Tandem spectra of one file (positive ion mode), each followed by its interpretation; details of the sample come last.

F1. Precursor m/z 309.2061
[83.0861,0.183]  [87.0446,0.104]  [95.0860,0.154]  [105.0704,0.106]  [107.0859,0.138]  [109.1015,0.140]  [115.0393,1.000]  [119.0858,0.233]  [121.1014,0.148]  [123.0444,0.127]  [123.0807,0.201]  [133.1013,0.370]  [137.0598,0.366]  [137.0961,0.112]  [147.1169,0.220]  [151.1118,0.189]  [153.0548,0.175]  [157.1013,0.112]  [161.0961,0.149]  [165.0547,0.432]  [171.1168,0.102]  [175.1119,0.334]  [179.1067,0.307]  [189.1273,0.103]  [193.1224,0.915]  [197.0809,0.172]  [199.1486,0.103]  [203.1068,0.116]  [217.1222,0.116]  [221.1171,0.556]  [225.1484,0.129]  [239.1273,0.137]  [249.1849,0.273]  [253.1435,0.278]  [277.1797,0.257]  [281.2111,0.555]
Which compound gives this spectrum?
Composition C18H29O4+; not identified further. Estimated probability 1.00. It comes off at 591 s.
Annotated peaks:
281.2111 C17H29O3+
253.1435 C14H21O4+
249.1849 C16H25O2+
225.1484 C13H21O3+
221.1171 C13H17O3+
199.1486 C15H19+
197.0809 C10H13O4+
193.1224 C12H17O2+
189.1273 C13H17O+
179.1067 C11H15O2+
175.1119 C12H15O+
165.0547 C9H9O3+
161.0961 C11H13O+
157.1013 C12H13+
153.0548 C8H9O3+
151.1118 C10H15O+
147.1169 C11H15+
137.0961 C9H13O+
137.0598 C8H9O2+
133.1013 C10H13+
123.0807 C8H11O+
123.0444 C7H7O2+
121.1014 C9H13+
119.0858 C9H11+
115.0393 C5H7O3+
109.1015 C8H13+
107.0859 C8H11+
105.0704 C8H9+
95.0860 C7H11+
87.0446 C4H7O2+
83.0861 C6H11+

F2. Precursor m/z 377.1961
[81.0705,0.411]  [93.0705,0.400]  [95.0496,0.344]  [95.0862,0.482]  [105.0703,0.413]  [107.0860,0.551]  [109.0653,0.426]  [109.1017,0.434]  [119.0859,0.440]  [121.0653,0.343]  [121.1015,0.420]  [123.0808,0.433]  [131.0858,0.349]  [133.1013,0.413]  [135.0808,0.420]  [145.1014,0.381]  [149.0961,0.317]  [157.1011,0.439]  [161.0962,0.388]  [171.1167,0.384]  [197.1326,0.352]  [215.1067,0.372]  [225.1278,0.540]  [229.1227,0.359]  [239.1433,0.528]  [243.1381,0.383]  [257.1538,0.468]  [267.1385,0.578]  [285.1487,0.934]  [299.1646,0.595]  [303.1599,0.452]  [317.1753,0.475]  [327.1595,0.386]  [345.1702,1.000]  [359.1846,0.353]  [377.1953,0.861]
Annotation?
Ion C21H29O6+, likely [M+H]+ of C21H28O6; structure open. Likely class: Prenol lipids. Estimated probability 0.87. It comes off at 592 s.
Annotated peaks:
377.1953 C21H29O6+ (precursor)
345.1702 C20H25O5+
327.1595 C20H23O4+
317.1753 C19H25O4+
303.1599 C18H23O4+
299.1646 C19H23O3+
285.1487 C18H21O3+
267.1385 C18H19O2+
257.1538 C17H21O2+
243.1381 C16H19O2+
239.1433 C17H19O+
229.1227 C15H17O2+
225.1278 C16H17O+
215.1067 C14H15O2+
197.1326 C15H17+
171.1167 C13H15+
161.0962 C11H13O+
157.1011 C12H13+
149.0961 C10H13O+
145.1014 C11H13+
135.0808 C9H11O+
133.1013 C10H13+
131.0858 C10H11+
123.0808 C8H11O+
121.1015 C9H13+
121.0653 C8H9O+
119.0859 C9H11+
109.1017 C8H13+
109.0653 C7H9O+
107.0860 C8H11+
105.0703 C8H9+
95.0862 C7H11+
95.0496 C6H7O+
93.0705 C7H9+
81.0705 C6H9+

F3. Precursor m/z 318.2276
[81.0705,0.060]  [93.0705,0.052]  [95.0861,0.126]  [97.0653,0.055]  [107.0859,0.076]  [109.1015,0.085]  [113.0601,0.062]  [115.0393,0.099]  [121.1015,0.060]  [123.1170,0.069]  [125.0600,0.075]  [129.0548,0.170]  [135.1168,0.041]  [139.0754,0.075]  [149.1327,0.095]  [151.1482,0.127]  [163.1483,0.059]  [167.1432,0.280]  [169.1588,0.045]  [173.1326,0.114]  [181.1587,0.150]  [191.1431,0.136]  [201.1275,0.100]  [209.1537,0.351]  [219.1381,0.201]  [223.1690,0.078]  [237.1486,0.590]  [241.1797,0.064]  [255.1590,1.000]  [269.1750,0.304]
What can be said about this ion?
Ion C16H32NO5+, likely [M+NH4]+ of C16H28O5; structure open. Estimated probability 0.98. It comes off at 593 s.
Annotated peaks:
269.1750 C15H25O4+
255.1590 C14H23O4+
241.1797 C14H25O3+
237.1486 C14H21O3+
223.1690 C14H23O2+
219.1381 C14H19O2+
209.1537 C13H21O2+
201.1275 C14H17O+
191.1431 C13H19O+
181.1587 C12H21O+
173.1326 C13H17+
169.1588 C11H21O+
167.1432 C11H19O+
163.1483 C12H19+
151.1482 C11H19+
149.1327 C11H17+
139.0754 C8H11O2+
135.1168 C10H15+
129.0548 C6H9O3+
125.0600 C7H9O2+
123.1170 C9H15+
121.1015 C9H13+
115.0393 C5H7O3+
113.0601 C6H9O2+
109.1015 C8H13+
107.0859 C8H11+
97.0653 C6H9O+
95.0861 C7H11+
93.0705 C7H9+
81.0705 C6H9+

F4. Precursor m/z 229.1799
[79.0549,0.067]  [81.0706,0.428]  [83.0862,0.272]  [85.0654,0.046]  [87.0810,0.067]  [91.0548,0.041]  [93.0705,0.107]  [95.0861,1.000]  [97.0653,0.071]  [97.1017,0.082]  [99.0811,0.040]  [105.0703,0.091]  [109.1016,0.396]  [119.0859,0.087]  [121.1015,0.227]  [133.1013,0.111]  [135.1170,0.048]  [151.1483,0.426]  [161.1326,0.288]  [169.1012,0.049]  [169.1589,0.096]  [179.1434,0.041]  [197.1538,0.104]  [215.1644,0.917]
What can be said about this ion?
Ion C13H25O3+, likely [M+H]+ of C13H24O3; structure open. Likely class: Fatty Acyls. Estimated probability 0.99. It comes off at 593 s.
Annotated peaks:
215.1644 C12H23O3+
197.1538 C12H21O2+
179.1434 C12H19O+
169.1589 C11H21O+
161.1326 C12H17+
151.1483 C11H19+
135.1170 C10H15+
133.1013 C10H13+
121.1015 C9H13+
119.0859 C9H11+
109.1016 C8H13+
105.0703 C8H9+
99.0811 C6H11O+
97.1017 C7H13+
97.0653 C6H9O+
95.0861 C7H11+
93.0705 C7H9+
91.0548 C7H7+
87.0810 C5H11O+
85.0654 C5H9O+
83.0862 C6H11+
81.0706 C6H9+
79.0549 C6H7+

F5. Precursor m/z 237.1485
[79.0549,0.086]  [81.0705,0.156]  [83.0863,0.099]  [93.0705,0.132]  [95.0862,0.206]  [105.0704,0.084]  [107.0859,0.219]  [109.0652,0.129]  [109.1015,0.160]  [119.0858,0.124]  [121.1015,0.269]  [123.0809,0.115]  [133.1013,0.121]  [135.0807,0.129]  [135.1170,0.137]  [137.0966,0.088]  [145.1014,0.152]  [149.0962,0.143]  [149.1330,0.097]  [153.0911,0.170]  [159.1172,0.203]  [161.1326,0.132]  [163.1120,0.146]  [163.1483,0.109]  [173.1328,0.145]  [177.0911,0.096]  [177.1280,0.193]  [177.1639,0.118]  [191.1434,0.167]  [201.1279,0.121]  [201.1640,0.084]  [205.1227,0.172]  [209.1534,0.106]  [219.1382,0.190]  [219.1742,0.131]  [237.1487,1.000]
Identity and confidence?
Composition C14H21O3+; not identified further. Estimated probability 1.00. It comes off at 598 s.
Annotated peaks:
237.1487 C14H21O3+ (precursor)
219.1382 C14H19O2+
209.1534 C13H21O2+
205.1227 C13H17O2+
201.1279 C14H17O+
191.1434 C13H19O+
177.1280 C12H17O+
177.0911 C11H13O2+
173.1328 C13H17+
163.1483 C12H19+
163.1120 C11H15O+
161.1326 C12H17+
159.1172 C12H15+
153.0911 C9H13O2+
149.1330 C11H17+
149.0962 C10H13O+
145.1014 C11H13+
137.0966 C9H13O+
135.1170 C10H15+
135.0807 C9H11O+
133.1013 C10H13+
123.0809 C8H11O+
121.1015 C9H13+
119.0858 C9H11+
109.1015 C8H13+
109.0652 C7H9O+
107.0859 C8H11+
105.0704 C8H9+
95.0862 C7H11+
93.0705 C7H9+
83.0863 C6H11+
81.0705 C6H9+
79.0549 C6H7+

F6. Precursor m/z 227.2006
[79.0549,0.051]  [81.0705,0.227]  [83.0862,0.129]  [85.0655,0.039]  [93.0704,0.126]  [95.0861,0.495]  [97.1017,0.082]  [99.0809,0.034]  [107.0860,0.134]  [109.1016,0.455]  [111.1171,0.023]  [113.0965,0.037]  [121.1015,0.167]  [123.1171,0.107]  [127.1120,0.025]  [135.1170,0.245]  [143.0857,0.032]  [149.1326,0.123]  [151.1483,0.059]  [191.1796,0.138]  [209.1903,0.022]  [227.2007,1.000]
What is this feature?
Ion C14H27O2+, likely [M+H]+ of C14H26O2; structure open. Estimated probability 0.90. It comes off at 598 s.
Annotated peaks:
227.2007 C14H27O2+ (precursor)
209.1903 C14H25O+
191.1796 C14H23+
151.1483 C11H19+
149.1326 C11H17+
127.1120 C8H15O+
123.1171 C9H15+
121.1015 C9H13+
113.0965 C7H13O+
111.1171 C8H15+
109.1016 C8H13+
107.0860 C8H11+
99.0809 C6H11O+
97.1017 C7H13+
95.0861 C7H11+
93.0704 C7H9+
85.0655 C5H9O+
83.0862 C6H11+
81.0705 C6H9+
79.0549 C6H7+
Structure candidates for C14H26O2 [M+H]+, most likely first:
14-hydroxytetradec-9-en-2-one, CC(=O)CCCCCCC=CCCCCO 14%
something else 86%

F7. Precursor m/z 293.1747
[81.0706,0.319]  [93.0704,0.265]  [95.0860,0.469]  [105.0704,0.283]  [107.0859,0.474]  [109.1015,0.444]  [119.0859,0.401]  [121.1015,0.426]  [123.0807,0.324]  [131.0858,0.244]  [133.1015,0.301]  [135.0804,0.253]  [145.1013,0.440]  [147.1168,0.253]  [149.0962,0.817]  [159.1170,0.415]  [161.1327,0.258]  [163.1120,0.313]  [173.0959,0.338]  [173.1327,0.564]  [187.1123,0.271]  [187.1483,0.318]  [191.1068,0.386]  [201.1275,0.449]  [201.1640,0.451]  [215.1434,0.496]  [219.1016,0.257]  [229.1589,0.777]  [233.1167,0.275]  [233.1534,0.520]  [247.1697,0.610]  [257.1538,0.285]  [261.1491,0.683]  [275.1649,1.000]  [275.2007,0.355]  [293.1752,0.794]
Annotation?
Level 3: related to the [M+H]+ ion of parthenolide, C=C1C(=O)OC2C1CCC(C)=CCCC1(C)OC21, with +C2H4O (+44.0262 Da). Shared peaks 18, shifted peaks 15. Ion C17H25O4+, neutral C17H24O4. Treat the relationship as a lead only. It comes off at 599 s.
Annotated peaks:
293.1752 C17H25O4+ (precursor)
275.1649 C17H23O3+
257.1538 C17H21O2+
247.1697 C16H23O2+
233.1534 C15H21O2+
229.1589 C16H21O+
219.1016 C13H15O3+
215.1434 C15H19O+
201.1275 C14H17O+
191.1068 C12H15O2+
187.1483 C14H19+
187.1123 C13H15O+
173.0959 C12H13O+
163.1120 C11H15O+
161.1327 C12H17+
159.1170 C12H15+
149.0962 C10H13O+
147.1168 C11H15+
145.1013 C11H13+
135.0804 C9H11O+
133.1015 C10H13+
131.0858 C10H11+
123.0807 C8H11O+
121.1015 C9H13+
119.0859 C9H11+
109.1015 C8H13+
107.0859 C8H11+
105.0704 C8H9+
95.0860 C7H11+
93.0704 C7H9+
81.0706 C6H9+

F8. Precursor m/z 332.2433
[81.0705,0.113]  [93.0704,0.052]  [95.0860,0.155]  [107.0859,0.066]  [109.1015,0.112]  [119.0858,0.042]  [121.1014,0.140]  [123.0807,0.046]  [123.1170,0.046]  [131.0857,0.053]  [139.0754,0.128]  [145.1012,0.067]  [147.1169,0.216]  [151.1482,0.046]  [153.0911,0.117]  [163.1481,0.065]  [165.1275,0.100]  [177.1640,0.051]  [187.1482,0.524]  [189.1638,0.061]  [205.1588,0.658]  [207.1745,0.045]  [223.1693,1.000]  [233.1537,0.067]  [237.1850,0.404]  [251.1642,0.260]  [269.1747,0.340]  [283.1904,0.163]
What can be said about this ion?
Ion C17H34NO5+, likely [M+NH4]+ of C17H30O5; structure open. Estimated probability 0.99. It comes off at 600 s.
Annotated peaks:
283.1904 C16H27O4+
269.1747 C15H25O4+
251.1642 C15H23O3+
237.1850 C15H25O2+
233.1537 C15H21O2+
223.1693 C14H23O2+
207.1745 C14H23O+
205.1588 C14H21O+
189.1638 C14H21+
187.1482 C14H19+
177.1640 C13H21+
165.1275 C11H17O+
163.1481 C12H19+
153.0911 C9H13O2+
151.1482 C11H19+
147.1169 C11H15+
145.1012 C11H13+
139.0754 C8H11O2+
131.0857 C10H11+
123.1170 C9H15+
123.0807 C8H11O+
121.1014 C9H13+
119.0858 C9H11+
109.1015 C8H13+
107.0859 C8H11+
95.0860 C7H11+
93.0704 C7H9+
81.0705 C6H9+

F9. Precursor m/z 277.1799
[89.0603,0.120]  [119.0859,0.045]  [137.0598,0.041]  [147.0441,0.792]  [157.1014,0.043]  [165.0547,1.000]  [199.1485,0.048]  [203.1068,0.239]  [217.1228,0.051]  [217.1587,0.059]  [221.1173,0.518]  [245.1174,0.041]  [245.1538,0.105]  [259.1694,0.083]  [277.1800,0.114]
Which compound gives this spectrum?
Composition C17H25O3+; not identified further. Likely class: Cinnamic acids and derivatives. Estimated probability 1.00. It comes off at 601 s.
Annotated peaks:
277.1800 C17H25O3+ (precursor)
259.1694 C17H23O2+
245.1538 C16H21O2+
221.1173 C13H17O3+
217.1587 C15H21O+
217.1228 C14H17O2+
203.1068 C13H15O2+
199.1485 C15H19+
165.0547 C9H9O3+
157.1014 C12H13+
147.0441 C9H7O2+
137.0598 C8H9O2+
119.0859 C9H11+

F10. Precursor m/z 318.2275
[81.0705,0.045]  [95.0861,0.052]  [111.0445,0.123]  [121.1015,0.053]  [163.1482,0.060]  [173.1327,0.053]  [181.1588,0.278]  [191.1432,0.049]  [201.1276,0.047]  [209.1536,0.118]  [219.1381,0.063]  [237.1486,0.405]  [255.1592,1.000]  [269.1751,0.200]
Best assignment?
Ion C16H32NO5+, likely [M+NH4]+ of C16H28O5; structure open. Estimated probability 0.98. It comes off at 601 s.
Annotated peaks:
269.1751 C15H25O4+
255.1592 C14H23O4+
237.1486 C14H21O3+
219.1381 C14H19O2+
209.1536 C13H21O2+
201.1276 C14H17O+
191.1432 C13H19O+
181.1588 C12H21O+
173.1327 C13H17+
163.1482 C12H19+
121.1015 C9H13+
111.0445 C6H7O2+
95.0861 C7H11+
81.0705 C6H9+

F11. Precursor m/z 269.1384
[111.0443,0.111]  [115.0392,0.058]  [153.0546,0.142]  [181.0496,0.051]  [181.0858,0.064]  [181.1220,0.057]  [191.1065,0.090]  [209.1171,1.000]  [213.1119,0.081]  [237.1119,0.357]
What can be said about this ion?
Ion C14H21O5+, likely [M+H]+ of C14H20O5; structure open. Estimated probability 0.99. It comes off at 604 s.
Annotated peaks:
237.1119 C13H17O4+
213.1119 C11H17O4+
209.1171 C12H17O3+
191.1065 C12H15O2+
181.1220 C11H17O2+
181.0858 C10H13O3+
181.0496 C9H9O4+
153.0546 C8H9O3+
115.0392 C5H7O3+
111.0443 C6H7O2+
Structure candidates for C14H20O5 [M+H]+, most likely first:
methyl 5-(4,4-dimethyl-2,6-dioxocyclohexyl)-5-oxopentanoate, COC(=O)CCCC(=O)C1C(=O)CC(C)(C)CC1=O 18%
COC(=O)CC1CCOC(=O)C12CC(C)(C)CC2=O 12%
COC(=O)CCC(O)=C1C(=O)CC(C)(C)C(C)C1=O (in silico) 4%
something else 66%

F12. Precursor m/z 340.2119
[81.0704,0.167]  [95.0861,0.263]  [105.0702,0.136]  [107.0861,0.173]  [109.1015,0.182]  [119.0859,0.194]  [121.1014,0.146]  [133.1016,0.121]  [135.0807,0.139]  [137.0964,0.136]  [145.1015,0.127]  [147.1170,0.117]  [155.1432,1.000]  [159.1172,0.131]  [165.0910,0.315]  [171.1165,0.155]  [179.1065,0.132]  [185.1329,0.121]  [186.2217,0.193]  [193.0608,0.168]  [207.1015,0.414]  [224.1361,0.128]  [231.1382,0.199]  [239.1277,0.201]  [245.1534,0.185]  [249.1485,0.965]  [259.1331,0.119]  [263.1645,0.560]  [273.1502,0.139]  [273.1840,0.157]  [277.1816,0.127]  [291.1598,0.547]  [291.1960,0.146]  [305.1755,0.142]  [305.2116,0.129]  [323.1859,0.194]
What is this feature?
Ion C18H30NO5+, likely [M+NH4]+ of C18H26O5; structure open. Estimated probability 0.94. It comes off at 607 s.
Annotated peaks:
323.1859 C18H27O5+
305.1755 C18H25O4+
291.1598 C17H23O4+
277.1816 C17H25O3+
273.1502 C17H21O3+
263.1645 C16H23O3+
259.1331 C16H19O3+
249.1485 C15H21O3+
239.1277 C13H19O4+
231.1382 C15H19O2+
207.1015 C12H15O3+
185.1329 C14H17+
179.1065 C11H15O2+
171.1165 C13H15+
165.0910 C10H13O2+
159.1172 C12H15+
155.1432 C10H19O+
147.1170 C11H15+
145.1015 C11H13+
137.0964 C9H13O+
135.0807 C9H11O+
133.1016 C10H13+
121.1014 C9H13+
119.0859 C9H11+
109.1015 C8H13+
107.0861 C8H11+
105.0702 C8H9+
95.0861 C7H11+
81.0704 C6H9+

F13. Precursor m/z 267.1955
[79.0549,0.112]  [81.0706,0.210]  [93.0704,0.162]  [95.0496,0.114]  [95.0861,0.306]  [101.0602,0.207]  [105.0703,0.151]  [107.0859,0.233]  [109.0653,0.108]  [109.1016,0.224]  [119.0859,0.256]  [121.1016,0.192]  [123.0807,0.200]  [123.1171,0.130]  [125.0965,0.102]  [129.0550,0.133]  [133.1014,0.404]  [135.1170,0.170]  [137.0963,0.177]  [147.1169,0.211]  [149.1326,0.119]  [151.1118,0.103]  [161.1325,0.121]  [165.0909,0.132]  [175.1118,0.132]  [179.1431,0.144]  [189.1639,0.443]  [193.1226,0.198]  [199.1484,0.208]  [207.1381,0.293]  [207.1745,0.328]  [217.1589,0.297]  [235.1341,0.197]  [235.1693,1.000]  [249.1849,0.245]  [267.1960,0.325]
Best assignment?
Composition C16H27O3+; not identified further. Estimated probability 1.00. It comes off at 608 s.
Annotated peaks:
267.1960 C16H27O3+ (precursor)
249.1849 C16H25O2+
235.1693 C15H23O2+
217.1589 C15H21O+
207.1745 C14H23O+
207.1381 C13H19O2+
199.1484 C15H19+
193.1226 C12H17O2+
189.1639 C14H21+
179.1431 C12H19O+
165.0909 C10H13O2+
161.1325 C12H17+
151.1118 C10H15O+
149.1326 C11H17+
147.1169 C11H15+
137.0963 C9H13O+
135.1170 C10H15+
133.1014 C10H13+
129.0550 C6H9O3+
125.0965 C8H13O+
123.1171 C9H15+
123.0807 C8H11O+
121.1016 C9H13+
119.0859 C9H11+
109.1016 C8H13+
109.0653 C7H9O+
107.0859 C8H11+
105.0703 C8H9+
101.0602 C5H9O2+
95.0861 C7H11+
95.0496 C6H7O+
93.0704 C7H9+
81.0706 C6H9+
79.0549 C6H7+

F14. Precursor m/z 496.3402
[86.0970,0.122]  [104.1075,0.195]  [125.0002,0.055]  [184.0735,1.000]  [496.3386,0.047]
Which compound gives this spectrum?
Fragments are those of a lysophosphatidylcholine. Mass fits LPC 16:0, C24H50NO7P, as [M+H]+. It comes off at 609 s.
Annotated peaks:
496.3386 C24H51NO7P+ (precursor)
184.0735 C5H15NO4P+
125.0002 C2H6O4P+
104.1075 C5H14NO+
86.0970 C5H12N+

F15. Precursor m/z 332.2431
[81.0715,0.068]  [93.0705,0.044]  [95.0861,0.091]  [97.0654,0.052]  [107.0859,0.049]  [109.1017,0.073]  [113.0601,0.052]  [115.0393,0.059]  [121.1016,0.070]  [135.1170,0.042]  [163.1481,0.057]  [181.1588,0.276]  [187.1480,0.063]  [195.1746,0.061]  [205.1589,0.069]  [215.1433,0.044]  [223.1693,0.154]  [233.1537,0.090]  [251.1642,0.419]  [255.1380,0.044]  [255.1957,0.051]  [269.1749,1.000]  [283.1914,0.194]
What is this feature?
Ion C17H34NO5+, likely [M+NH4]+ of C17H30O5; structure open. Estimated probability 0.97. It comes off at 610 s.
Annotated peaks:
283.1914 C16H27O4+
269.1749 C15H25O4+
255.1957 C15H27O3+
251.1642 C15H23O3+
233.1537 C15H21O2+
223.1693 C14H23O2+
215.1433 C15H19O+
205.1589 C14H21O+
195.1746 C13H23O+
187.1480 C14H19+
181.1588 C12H21O+
163.1481 C12H19+
135.1170 C10H15+
121.1016 C9H13+
115.0393 C5H7O3+
113.0601 C6H9O2+
109.1017 C8H13+
107.0859 C8H11+
97.0654 C6H9O+
95.0861 C7H11+
93.0705 C7H9+

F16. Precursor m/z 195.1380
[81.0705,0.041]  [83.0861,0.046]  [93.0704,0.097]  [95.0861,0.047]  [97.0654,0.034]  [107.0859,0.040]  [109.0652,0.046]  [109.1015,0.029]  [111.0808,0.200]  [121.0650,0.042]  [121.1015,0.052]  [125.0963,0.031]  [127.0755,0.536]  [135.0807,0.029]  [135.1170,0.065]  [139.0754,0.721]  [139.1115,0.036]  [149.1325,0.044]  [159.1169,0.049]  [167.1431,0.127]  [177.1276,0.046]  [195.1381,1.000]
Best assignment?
Composition C12H19O2+; not identified further. Estimated probability 1.00. It comes off at 612 s.
Annotated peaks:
195.1381 C12H19O2+ (precursor)
177.1276 C12H17O+
167.1431 C11H19O+
159.1169 C12H15+
149.1325 C11H17+
139.1115 C9H15O+
139.0754 C8H11O2+
135.1170 C10H15+
135.0807 C9H11O+
127.0755 C7H11O2+
125.0963 C8H13O+
121.1015 C9H13+
121.0650 C8H9O+
111.0808 C7H11O+
109.1015 C8H13+
109.0652 C7H9O+
107.0859 C8H11+
97.0654 C6H9O+
95.0861 C7H11+
93.0704 C7H9+
83.0861 C6H11+
81.0705 C6H9+

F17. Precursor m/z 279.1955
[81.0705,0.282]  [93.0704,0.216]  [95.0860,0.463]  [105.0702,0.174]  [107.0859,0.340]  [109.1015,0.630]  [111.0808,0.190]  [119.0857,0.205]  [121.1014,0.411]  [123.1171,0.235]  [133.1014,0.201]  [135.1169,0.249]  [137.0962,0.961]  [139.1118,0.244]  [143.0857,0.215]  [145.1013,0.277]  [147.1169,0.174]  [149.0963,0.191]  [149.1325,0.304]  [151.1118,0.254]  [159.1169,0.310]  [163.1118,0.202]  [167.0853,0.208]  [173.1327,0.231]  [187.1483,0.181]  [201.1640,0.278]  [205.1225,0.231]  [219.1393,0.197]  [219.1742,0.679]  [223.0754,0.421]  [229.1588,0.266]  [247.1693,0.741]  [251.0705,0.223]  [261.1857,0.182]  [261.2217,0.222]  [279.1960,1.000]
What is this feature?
Composition C17H27O3+; not identified further. Estimated probability 1.00. It comes off at 613 s.
Annotated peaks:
279.1960 C17H27O3+ (precursor)
261.1857 C17H25O2+
247.1693 C16H23O2+
229.1588 C16H21O+
219.1742 C15H23O+
219.1393 C14H19O2+
205.1225 C13H17O2+
201.1640 C15H21+
187.1483 C14H19+
173.1327 C13H17+
163.1118 C11H15O+
159.1169 C12H15+
151.1118 C10H15O+
149.1325 C11H17+
149.0963 C10H13O+
147.1169 C11H15+
145.1013 C11H13+
143.0857 C11H11+
139.1118 C9H15O+
137.0962 C9H13O+
135.1169 C10H15+
133.1014 C10H13+
123.1171 C9H15+
121.1014 C9H13+
119.0857 C9H11+
111.0808 C7H11O+
109.1015 C8H13+
107.0859 C8H11+
105.0702 C8H9+
95.0860 C7H11+
93.0704 C7H9+
81.0705 C6H9+

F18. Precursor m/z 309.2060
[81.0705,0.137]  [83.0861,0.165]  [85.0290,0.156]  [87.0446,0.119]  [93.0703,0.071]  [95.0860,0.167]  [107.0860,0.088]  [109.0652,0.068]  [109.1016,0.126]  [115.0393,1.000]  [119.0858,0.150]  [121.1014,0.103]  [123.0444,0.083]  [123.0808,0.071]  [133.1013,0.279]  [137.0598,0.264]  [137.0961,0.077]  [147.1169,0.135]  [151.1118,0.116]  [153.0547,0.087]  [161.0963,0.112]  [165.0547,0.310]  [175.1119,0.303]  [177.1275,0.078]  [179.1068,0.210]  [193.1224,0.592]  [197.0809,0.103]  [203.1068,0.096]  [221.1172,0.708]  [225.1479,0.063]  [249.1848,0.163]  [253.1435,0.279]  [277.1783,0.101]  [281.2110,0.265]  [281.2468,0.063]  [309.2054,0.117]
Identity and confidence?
Composition C18H29O4+; not identified further. Estimated probability 1.00. It comes off at 614 s.
Annotated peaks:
309.2054 C18H29O4+ (precursor)
253.1435 C14H21O4+
249.1848 C16H25O2+
221.1172 C13H17O3+
197.0809 C10H13O4+
193.1224 C12H17O2+
179.1068 C11H15O2+
177.1275 C12H17O+
175.1119 C12H15O+
165.0547 C9H9O3+
161.0963 C11H13O+
153.0547 C8H9O3+
151.1118 C10H15O+
147.1169 C11H15+
137.0961 C9H13O+
137.0598 C8H9O2+
133.1013 C10H13+
123.0808 C8H11O+
123.0444 C7H7O2+
121.1014 C9H13+
119.0858 C9H11+
115.0393 C5H7O3+
109.1016 C8H13+
109.0652 C7H9O+
107.0860 C8H11+
95.0860 C7H11+
93.0703 C7H9+
87.0446 C4H7O2+
85.0290 C4H5O2+
83.0861 C6H11+
81.0705 C6H9+

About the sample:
Source given for the study: environmental samples
Mass spectrometer: Q Exactive
Sample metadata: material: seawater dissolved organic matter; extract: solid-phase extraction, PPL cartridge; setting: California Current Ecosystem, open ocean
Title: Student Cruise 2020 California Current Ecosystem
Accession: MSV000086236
